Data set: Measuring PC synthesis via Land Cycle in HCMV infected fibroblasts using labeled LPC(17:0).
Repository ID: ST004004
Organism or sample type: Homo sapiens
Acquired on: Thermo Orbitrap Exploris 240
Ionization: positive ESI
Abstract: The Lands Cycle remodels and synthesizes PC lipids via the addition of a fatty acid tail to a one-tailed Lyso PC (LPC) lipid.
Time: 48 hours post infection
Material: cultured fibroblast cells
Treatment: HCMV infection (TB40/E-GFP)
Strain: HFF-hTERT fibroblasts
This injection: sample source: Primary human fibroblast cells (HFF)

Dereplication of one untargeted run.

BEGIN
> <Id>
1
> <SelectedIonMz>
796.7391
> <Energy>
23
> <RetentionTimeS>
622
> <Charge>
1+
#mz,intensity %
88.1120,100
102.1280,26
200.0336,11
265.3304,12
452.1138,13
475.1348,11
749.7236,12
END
The ion is C49H98NO6+.

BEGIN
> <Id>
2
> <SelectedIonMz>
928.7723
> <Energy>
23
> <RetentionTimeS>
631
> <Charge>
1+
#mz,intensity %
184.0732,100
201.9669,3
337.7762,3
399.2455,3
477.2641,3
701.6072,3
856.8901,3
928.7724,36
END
PC 46:1, C54H106NO8P, [M+H]+; phosphatidylcholine by its class-specific fragments.
Assigned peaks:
  m/z 928.7724 C54H107NO8P+ (precursor)
  m/z 184.0732 C5H15NO4P+

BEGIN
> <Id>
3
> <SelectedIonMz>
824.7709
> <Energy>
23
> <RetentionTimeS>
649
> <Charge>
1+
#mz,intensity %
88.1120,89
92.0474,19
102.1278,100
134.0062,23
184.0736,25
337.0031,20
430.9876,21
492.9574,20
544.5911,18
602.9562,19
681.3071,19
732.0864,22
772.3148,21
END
The ion is C51H102NO6+.
Assigned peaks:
  m/z 184.0736 C9H12O4+•

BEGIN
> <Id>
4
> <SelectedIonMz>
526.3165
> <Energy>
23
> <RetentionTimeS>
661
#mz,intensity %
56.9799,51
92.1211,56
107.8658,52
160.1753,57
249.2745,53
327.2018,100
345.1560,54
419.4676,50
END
Unknown.

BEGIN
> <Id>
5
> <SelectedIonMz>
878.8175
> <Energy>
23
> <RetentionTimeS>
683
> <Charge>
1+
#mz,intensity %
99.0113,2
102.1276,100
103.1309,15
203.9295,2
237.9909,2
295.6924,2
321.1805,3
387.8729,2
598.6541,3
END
The ion is C55H108NO6+.
